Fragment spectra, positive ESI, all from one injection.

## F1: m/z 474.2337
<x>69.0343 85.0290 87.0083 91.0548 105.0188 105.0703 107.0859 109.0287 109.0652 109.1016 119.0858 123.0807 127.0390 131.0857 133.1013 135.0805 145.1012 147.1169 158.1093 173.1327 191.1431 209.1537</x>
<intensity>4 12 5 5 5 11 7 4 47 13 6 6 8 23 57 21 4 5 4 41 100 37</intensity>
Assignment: C22H36NO10+; most likely C22H32O10 as [M+NH4]+. No structure assigned. Collision energy 27.5.
Assigned peaks: m/z 69.0343 C4H5O+ | m/z 85.0290 C4H5O2+ | m/z 87.0083 C3H3O3+ | m/z 91.0548 C7H7+ | m/z 105.0188 C3H5O4+ | m/z 105.0703 C8H9+ | m/z 107.0859 C8H11+ | m/z 109.0287 C6H5O2+ | m/z 109.0652 C7H9O+ | m/z 109.1016 C8H13+ | m/z 119.0858 C9H11+ | m/z 123.0807 C8H11O+ | m/z 127.0390 C6H7O3+ | m/z 131.0857 C10H11+ | m/z 133.1013 C10H13+ | m/z 135.0805 C9H11O+ | m/z 145.1012 C11H13+ | m/z 147.1169 C11H15+ | m/z 173.1327 C13H17+ | m/z 191.1431 C13H19O+ | m/z 209.1537 C13H21O2+

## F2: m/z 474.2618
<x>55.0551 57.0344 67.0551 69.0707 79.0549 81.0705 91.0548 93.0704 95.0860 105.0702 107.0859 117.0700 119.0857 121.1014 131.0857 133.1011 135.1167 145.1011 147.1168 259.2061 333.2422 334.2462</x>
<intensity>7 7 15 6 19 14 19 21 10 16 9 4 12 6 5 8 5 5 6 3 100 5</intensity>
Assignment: Lipid: LPE 18:4 (C23H40NO7P, [M+H]+). Collision energy 27.5.
Assigned peaks: m/z 55.0551 C4H7+ | m/z 57.0344 C3H5O+ | m/z 67.0551 C5H7+ | m/z 69.0707 C5H9+ | m/z 79.0549 C6H7+ | m/z 81.0705 C6H9+ | m/z 91.0548 C7H7+ | m/z 93.0704 C7H9+ | m/z 95.0860 C7H11+ | m/z 105.0702 C8H9+ | m/z 107.0859 C8H11+ | m/z 117.0700 C9H9+ | m/z 119.0857 C9H11+ | m/z 121.1014 C9H13+ | m/z 131.0857 C10H11+ | m/z 133.1011 C10H13+ | m/z 135.1167 C10H15+ | m/z 145.1011 C11H13+ | m/z 147.1168 C11H15+ | m/z 333.2422 C21H33O3+

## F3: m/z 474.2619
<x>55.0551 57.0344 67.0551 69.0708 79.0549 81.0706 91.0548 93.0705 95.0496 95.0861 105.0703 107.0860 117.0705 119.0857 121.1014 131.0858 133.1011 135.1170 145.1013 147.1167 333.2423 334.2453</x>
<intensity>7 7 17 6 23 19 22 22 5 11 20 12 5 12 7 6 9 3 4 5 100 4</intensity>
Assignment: Level 3: LPE 18:4 | C23H40NO7P | [M+H]+. Collision energy 27.5.
Assigned peaks: m/z 55.0551 C4H7+ | m/z 57.0344 C3H5O+ | m/z 67.0551 C5H7+ | m/z 69.0708 C5H9+ | m/z 79.0549 C6H7+ | m/z 81.0706 C6H9+ | m/z 91.0548 C7H7+ | m/z 93.0705 C7H9+ | m/z 95.0496 C6H7O+ | m/z 95.0861 C7H11+ | m/z 105.0703 C8H9+ | m/z 107.0860 C8H11+ | m/z 117.0705 C9H9+ | m/z 119.0857 C9H11+ | m/z 121.1014 C9H13+ | m/z 131.0858 C10H11+ | m/z 133.1011 C10H13+ | m/z 147.1167 C11H15+ | m/z 333.2423 C21H33O3+

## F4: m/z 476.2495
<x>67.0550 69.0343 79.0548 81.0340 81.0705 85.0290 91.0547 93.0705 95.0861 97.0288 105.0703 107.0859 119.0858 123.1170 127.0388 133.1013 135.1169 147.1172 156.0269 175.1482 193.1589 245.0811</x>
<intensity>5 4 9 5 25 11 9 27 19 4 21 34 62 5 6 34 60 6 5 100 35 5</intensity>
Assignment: C22H38NO10+; most likely C22H34O10 as [M+NH4]+. No structure assigned. Collision energy 27.5.
Assigned peaks: m/z 67.0550 C5H7+ | m/z 69.0343 C4H5O+ | m/z 79.0548 C6H7+ | m/z 81.0340 C5H5O+ | m/z 81.0705 C6H9+ | m/z 85.0290 C4H5O2+ | m/z 91.0547 C7H7+ | m/z 93.0705 C7H9+ | m/z 95.0861 C7H11+ | m/z 97.0288 C5H5O2+ | m/z 105.0703 C8H9+ | m/z 107.0859 C8H11+ | m/z 119.0858 C9H11+ | m/z 123.1170 C9H15+ | m/z 127.0388 C6H7O3+ | m/z 133.1013 C10H13+ | m/z 135.1169 C10H15+ | m/z 147.1172 C11H15+ | m/z 175.1482 C13H19+ | m/z 193.1589 C13H21O+ | m/z 245.0811 C14H13O4+

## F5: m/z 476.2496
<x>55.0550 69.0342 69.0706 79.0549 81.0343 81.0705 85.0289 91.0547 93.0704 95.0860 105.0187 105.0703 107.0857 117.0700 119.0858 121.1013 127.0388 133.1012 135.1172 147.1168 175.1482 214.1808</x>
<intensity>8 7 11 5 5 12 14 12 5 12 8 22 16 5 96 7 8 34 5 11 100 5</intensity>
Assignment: C22H38NO10+; most likely C22H34O10 as [M+NH4]+. No structure assigned. Collision energy 27.5.
Assigned peaks: m/z 55.0550 C4H7+ | m/z 69.0342 C4H5O+ | m/z 69.0706 C5H9+ | m/z 79.0549 C6H7+ | m/z 81.0343 C5H5O+ | m/z 81.0705 C6H9+ | m/z 85.0289 C4H5O2+ | m/z 91.0547 C7H7+ | m/z 93.0704 C7H9+ | m/z 95.0860 C7H11+ | m/z 105.0187 C3H5O4+ | m/z 105.0703 C8H9+ | m/z 107.0857 C8H11+ | m/z 117.0700 C9H9+ | m/z 119.0858 C9H11+ | m/z 121.1013 C9H13+ | m/z 127.0388 C6H7O3+ | m/z 133.1012 C10H13+ | m/z 135.1172 C10H15+ | m/z 147.1168 C11H15+ | m/z 175.1482 C13H19+ | m/z 214.1808 C12H24NO2+

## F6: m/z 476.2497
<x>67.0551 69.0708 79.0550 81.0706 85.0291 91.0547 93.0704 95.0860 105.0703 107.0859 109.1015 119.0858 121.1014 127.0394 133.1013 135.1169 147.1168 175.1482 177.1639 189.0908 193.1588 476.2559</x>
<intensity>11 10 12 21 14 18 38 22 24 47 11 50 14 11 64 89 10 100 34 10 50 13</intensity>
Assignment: C22H38NO10+; most likely C22H34O10 as [M+NH4]+. No structure assigned. Collision energy 27.5.
Assigned peaks: m/z 67.0551 C5H7+ | m/z 69.0708 C5H9+ | m/z 79.0550 C6H7+ | m/z 81.0706 C6H9+ | m/z 85.0291 C4H5O2+ | m/z 91.0547 C7H7+ | m/z 93.0704 C7H9+ | m/z 95.0860 C7H11+ | m/z 105.0703 C8H9+ | m/z 107.0859 C8H11+ | m/z 109.1015 C8H13+ | m/z 119.0858 C9H11+ | m/z 121.1014 C9H13+ | m/z 127.0394 C6H7O3+ | m/z 133.1013 C10H13+ | m/z 135.1169 C10H15+ | m/z 147.1168 C11H15+ | m/z 175.1482 C13H19+ | m/z 177.1639 C13H21+ | m/z 189.0908 C12H13O2+ | m/z 193.1588 C13H21O+

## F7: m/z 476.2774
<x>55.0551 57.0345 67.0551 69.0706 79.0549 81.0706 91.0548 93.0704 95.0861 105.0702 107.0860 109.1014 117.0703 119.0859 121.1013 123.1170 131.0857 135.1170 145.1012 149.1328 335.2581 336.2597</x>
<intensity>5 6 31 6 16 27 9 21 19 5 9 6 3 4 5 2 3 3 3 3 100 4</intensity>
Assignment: lysophosphatidylethanolamine; LPE 18:3; C23H42NO7P; [M+H]+. The chain is known only by its carbons and double bonds. Collision energy 27.5.
Assigned peaks: m/z 55.0551 C4H7+ | m/z 57.0345 C3H5O+ | m/z 67.0551 C5H7+ | m/z 69.0706 C5H9+ | m/z 79.0549 C6H7+ | m/z 81.0706 C6H9+ | m/z 91.0548 C7H7+ | m/z 93.0704 C7H9+ | m/z 95.0861 C7H11+ | m/z 105.0702 C8H9+ | m/z 107.0860 C8H11+ | m/z 109.1014 C8H13+ | m/z 121.1013 C9H13+ | m/z 335.2581 C21H35O3+

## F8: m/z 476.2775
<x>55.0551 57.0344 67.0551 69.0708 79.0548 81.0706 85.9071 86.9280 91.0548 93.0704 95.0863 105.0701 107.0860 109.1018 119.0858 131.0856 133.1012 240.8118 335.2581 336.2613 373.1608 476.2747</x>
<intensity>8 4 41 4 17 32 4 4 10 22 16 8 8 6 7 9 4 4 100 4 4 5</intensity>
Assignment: lysophosphatidylethanolamine; LPE 18:3; C23H42NO7P; [M+H]+. Collision energy 27.5.
Assigned peaks: m/z 55.0551 C4H7+ | m/z 57.0344 C3H5O+ | m/z 67.0551 C5H7+ | m/z 69.0708 C5H9+ | m/z 79.0548 C6H7+ | m/z 81.0706 C6H9+ | m/z 91.0548 C7H7+ | m/z 93.0704 C7H9+ | m/z 95.0863 C7H11+ | m/z 105.0701 C8H9+ | m/z 107.0860 C8H11+ | m/z 109.1018 C8H13+ | m/z 119.0858 C9H11+ | m/z 131.0856 C10H11+ | m/z 133.1012 C10H13+ | m/z 335.2581 C21H35O3+ | m/z 476.2747 C23H43NO7P+ (precursor)

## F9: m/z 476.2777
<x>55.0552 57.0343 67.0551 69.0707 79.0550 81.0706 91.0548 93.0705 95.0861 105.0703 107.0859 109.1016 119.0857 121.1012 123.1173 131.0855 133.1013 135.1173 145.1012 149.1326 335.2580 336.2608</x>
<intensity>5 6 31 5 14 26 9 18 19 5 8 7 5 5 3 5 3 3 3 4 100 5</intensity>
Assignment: Level 3: LPE 18:3 | C23H42NO7P | [M+H]+. The chain is known only by its carbons and double bonds. Collision energy 27.5.
Assigned peaks: m/z 55.0552 C4H7+ | m/z 57.0343 C3H5O+ | m/z 67.0551 C5H7+ | m/z 69.0707 C5H9+ | m/z 79.0550 C6H7+ | m/z 81.0706 C6H9+ | m/z 91.0548 C7H7+ | m/z 93.0705 C7H9+ | m/z 95.0861 C7H11+ | m/z 105.0703 C8H9+ | m/z 107.0859 C8H11+ | m/z 109.1016 C8H13+ | m/z 119.0857 C9H11+ | m/z 121.1012 C9H13+ | m/z 131.0855 C10H11+ | m/z 335.2580 C21H35O3+

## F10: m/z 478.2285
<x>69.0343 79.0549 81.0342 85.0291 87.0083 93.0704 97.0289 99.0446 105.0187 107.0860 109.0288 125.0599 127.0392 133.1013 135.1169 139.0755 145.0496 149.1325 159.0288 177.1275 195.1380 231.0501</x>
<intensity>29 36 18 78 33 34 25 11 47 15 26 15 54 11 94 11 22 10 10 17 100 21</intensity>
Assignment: C21H36NO11+; most likely C21H32O11 as [M+NH4]+. No structure assigned. Collision energy 27.5.
Candidates for C21H32O11 [M+NH4]+, with the chance of each: CCC=CCC1C(CC(=O)O)CCC1OC1OC(COC(=O)CC(=O)O)C(O)C(O)C1O (in silico) 0.12 | not listed 0.88
Assigned peaks: m/z 69.0343 C4H5O+ | m/z 79.0549 C6H7+ | m/z 81.0342 C5H5O+ | m/z 85.0291 C4H5O2+ | m/z 87.0083 C3H3O3+ | m/z 93.0704 C7H9+ | m/z 97.0289 C5H5O2+ | m/z 99.0446 C5H7O2+ | m/z 105.0187 C3H5O4+ | m/z 107.0860 C8H11+ | m/z 109.0288 C6H5O2+ | m/z 125.0599 C7H9O2+ | m/z 127.0392 C6H7O3+ | m/z 133.1013 C10H13+ | m/z 135.1169 C10H15+ | m/z 139.0755 C8H11O2+ | m/z 145.0496 C6H9O4+ | m/z 149.1325 C11H17+ | m/z 159.0288 C6H7O5+ | m/z 177.1275 C12H17O+ | m/z 195.1380 C12H19O2+ | m/z 231.0501 C9H11O7+

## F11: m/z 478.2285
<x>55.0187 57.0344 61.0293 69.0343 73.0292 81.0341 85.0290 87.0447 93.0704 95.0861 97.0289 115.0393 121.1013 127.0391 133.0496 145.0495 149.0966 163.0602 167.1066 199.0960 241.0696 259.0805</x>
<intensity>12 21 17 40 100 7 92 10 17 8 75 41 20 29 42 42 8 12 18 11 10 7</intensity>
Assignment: C21H36NO11+; most likely C21H32O11 as [M+NH4]+. No structure assigned. Collision energy 27.5.
Candidates for C21H32O11 [M+NH4]+, with the chance of each: CC1(C)C2CC=C(C(=O)OC3OC(COC4OCC(O)C(O)C4O)C(O)C(O)C3O)C1C2 0.21 | C=C(C)C1CC=C(C(=O)OC2OC(COC3OCC(O)C(O)C3O)C(O)C(O)C2O)CC1 0.09 | not listed 0.70
Assigned peaks: m/z 55.0187 C3H3O+ | m/z 57.0344 C3H5O+ | m/z 61.0293 C2H5O2+ | m/z 69.0343 C4H5O+ | m/z 73.0292 C3H5O2+ | m/z 81.0341 C5H5O+ | m/z 85.0290 C4H5O2+ | m/z 87.0447 C4H7O2+ | m/z 93.0704 C7H9+ | m/z 95.0861 C7H11+ | m/z 97.0289 C5H5O2+ | m/z 115.0393 C5H7O3+ | m/z 121.1013 C9H13+ | m/z 127.0391 C6H7O3+ | m/z 133.0496 C5H9O4+ | m/z 145.0495 C6H9O4+ | m/z 149.0966 C10H13O+ | m/z 163.0602 C6H11O5+ | m/z 167.1066 C10H15O2+ | m/z 199.0960 C10H15O4+

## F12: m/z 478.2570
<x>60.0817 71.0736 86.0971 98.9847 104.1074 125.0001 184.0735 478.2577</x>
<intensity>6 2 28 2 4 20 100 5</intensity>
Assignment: Unassigned. Collision energy 27.5.

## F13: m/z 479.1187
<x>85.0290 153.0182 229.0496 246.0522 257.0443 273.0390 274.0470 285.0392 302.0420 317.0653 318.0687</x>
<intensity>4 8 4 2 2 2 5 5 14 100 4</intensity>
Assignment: Level 2: Isorhamnetin-3-O-glucoside | C22H22O12 | [M+H]+ | COc1cc(-c2oc3cc(O)cc(O)c3c(=O)c2OC2OC(CO)C(O)C(O)C2O)ccc1O Isomers are not excluded. Collision energy 27.5.
Assigned peaks: m/z 85.0290 C4H5O2+ | m/z 153.0182 C7H5O4+ | m/z 229.0496 C13H9O4+ | m/z 257.0443 C14H9O5+ | m/z 273.0390 C14H9O6+ | m/z 285.0392 C15H9O6+ | m/z 302.0420 C15H10O7+• | m/z 317.0653 C16H13O7+

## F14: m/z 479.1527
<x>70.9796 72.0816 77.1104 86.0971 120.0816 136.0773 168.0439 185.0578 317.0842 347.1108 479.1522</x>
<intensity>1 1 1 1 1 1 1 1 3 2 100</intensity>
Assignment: No confident match or formula. Collision energy 27.5.

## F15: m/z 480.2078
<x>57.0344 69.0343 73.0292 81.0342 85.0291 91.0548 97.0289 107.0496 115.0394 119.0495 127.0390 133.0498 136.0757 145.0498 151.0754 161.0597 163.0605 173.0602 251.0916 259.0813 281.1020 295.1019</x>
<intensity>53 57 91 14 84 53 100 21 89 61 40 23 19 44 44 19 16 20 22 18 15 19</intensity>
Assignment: C20H34NO12+; most likely C20H30O12 as [M+NH4]+. No structure assigned. Collision energy 27.5.
Candidates for C20H30O12 [M+NH4]+, with the chance of each: COC(COC1OC(COC2OCC(O)C(O)C2O)C(O)C(O)C1O)c1ccc(O)cc1 (in silico) 0.13 | not listed 0.87
Assigned peaks: m/z 57.0344 C3H5O+ | m/z 69.0343 C4H5O+ | m/z 73.0292 C3H5O2+ | m/z 81.0342 C5H5O+ | m/z 85.0291 C4H5O2+ | m/z 91.0548 C7H7+ | m/z 97.0289 C5H5O2+ | m/z 107.0496 C7H7O+ | m/z 115.0394 C5H7O3+ | m/z 119.0495 C8H7O+ | m/z 127.0390 C6H7O3+ | m/z 133.0498 C5H9O4+ | m/z 145.0498 C6H9O4+ | m/z 151.0754 C9H11O2+ | m/z 161.0597 C10H9O2+ | m/z 163.0605 C6H11O5+ | m/z 173.0602 C11H9O2+ | m/z 251.0916 C13H15O5+ | m/z 259.0813 C11H15O7+ | m/z 295.1019 C11H19O9+

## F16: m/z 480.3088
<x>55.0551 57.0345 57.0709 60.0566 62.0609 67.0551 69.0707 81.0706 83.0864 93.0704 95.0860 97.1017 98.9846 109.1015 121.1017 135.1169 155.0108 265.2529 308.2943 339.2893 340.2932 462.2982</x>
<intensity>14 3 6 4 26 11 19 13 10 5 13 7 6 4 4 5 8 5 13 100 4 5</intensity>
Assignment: LPE 18:1, C23H46NO7P, [M+H]+; lysophosphatidylethanolamine by its class-specific fragments. Collision energy 27.5.
Assigned peaks: m/z 55.0551 C4H7+ | m/z 57.0709 C4H9+ | m/z 62.0609 C2H8NO+ | m/z 67.0551 C5H7+ | m/z 69.0707 C5H9+ | m/z 81.0706 C6H9+ | m/z 83.0864 C6H11+ | m/z 93.0704 C7H9+ | m/z 95.0860 C7H11+ | m/z 97.1017 C7H13+ | m/z 98.9846 H4O4P+ | m/z 121.1017 C9H13+ | m/z 135.1169 C10H15+ | m/z 155.0108 C3H8O5P+ | m/z 265.2529 C18H33O+ | m/z 308.2943 C20H38NO+ | m/z 339.2893 C21H39O3+ | m/z 462.2982 C23H45NO6P+ loss of H2O

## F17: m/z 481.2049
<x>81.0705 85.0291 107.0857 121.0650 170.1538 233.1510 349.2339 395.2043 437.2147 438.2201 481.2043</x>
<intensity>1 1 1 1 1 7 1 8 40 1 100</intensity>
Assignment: C22H34NaO10+; most likely C22H34O10 as [M+Na]+. No structure assigned. Collision energy 27.5.
Candidates for C22H34O10 [M+Na]+, with the chance of each: CC1=CC(=O)CC(C)(C)C1CCC(C)OC1OC(COC(=O)CC(=O)O)C(O)C(O)C1O 0.35 | not listed 0.65
Assigned peaks: m/z 233.1510 C13H22NaO2+ | m/z 395.2043 C19H32NaO7+ loss of C3H2O3 | m/z 437.2147 C21H34NaO8+ loss of CO2 | m/z 481.2043 C22H34NaO10+ (precursor)

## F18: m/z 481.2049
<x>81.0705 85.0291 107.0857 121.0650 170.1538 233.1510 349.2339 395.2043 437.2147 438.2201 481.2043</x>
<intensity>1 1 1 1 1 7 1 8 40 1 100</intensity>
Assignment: C22H34NaO10+; most likely C22H34O10 as [M+Na]+. No structure assigned. Collision energy 27.5.
Assigned peaks: m/z 233.1510 C13H22NaO2+ | m/z 395.2043 C19H32NaO7+ loss of C3H2O3 | m/z 437.2147 C21H34NaO8+ loss of CO2 | m/z 481.2043 C22H34NaO10+ (precursor)

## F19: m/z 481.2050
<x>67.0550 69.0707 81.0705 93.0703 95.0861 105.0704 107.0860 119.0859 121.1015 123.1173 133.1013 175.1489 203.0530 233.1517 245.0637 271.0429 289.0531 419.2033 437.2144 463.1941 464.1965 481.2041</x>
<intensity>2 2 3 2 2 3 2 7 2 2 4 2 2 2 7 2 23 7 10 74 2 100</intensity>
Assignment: C22H34NaO10+; most likely C22H34O10 as [M+Na]+. No structure assigned. Collision energy 27.5.
Assigned peaks: m/z 81.0705 C6H9+ | m/z 105.0704 C8H9+ | m/z 119.0859 C9H11+ | m/z 133.1013 C10H13+ | m/z 245.0637 C8H14NaO7+ | m/z 289.0531 C9H14NaO9+ | m/z 419.2033 C21H32NaO7+ loss of CH2O3 | m/z 437.2144 C21H34NaO8+ loss of CO2 | m/z 463.1941 C22H32NaO9+ loss of H2O | m/z 481.2041 C22H34NaO10+ (precursor)

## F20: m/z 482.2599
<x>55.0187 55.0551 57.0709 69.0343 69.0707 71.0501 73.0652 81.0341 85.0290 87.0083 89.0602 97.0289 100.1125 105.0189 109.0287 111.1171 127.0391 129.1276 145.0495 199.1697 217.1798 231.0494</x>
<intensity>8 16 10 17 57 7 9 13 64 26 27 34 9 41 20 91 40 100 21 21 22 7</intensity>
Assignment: C21H40NO11+; most likely C21H36O11 as [M+NH4]+. No structure assigned. Likely class: Fatty Acyls. Collision energy 27.5.
Assigned peaks: m/z 55.0187 C3H3O+ | m/z 55.0551 C4H7+ | m/z 57.0709 C4H9+ | m/z 69.0343 C4H5O+ | m/z 69.0707 C5H9+ | m/z 71.0501 C4H7O+ | m/z 73.0652 C4H9O+ | m/z 81.0341 C5H5O+ | m/z 85.0290 C4H5O2+ | m/z 87.0083 C3H3O3+ | m/z 89.0602 C4H9O2+ | m/z 97.0289 C5H5O2+ | m/z 105.0189 C3H5O4+ | m/z 109.0287 C6H5O2+ | m/z 111.1171 C8H15+ | m/z 127.0391 C6H7O3+ | m/z 129.1276 C8H17O+ | m/z 145.0495 C6H9O4+ | m/z 199.1697 C12H23O2+ | m/z 217.1798 C12H25O3+ | m/z 231.0494 C9H11O7+

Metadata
Species named by the depositors: Sagittaria trifolia
Mass spectrometer: Q Exactive
Dataset: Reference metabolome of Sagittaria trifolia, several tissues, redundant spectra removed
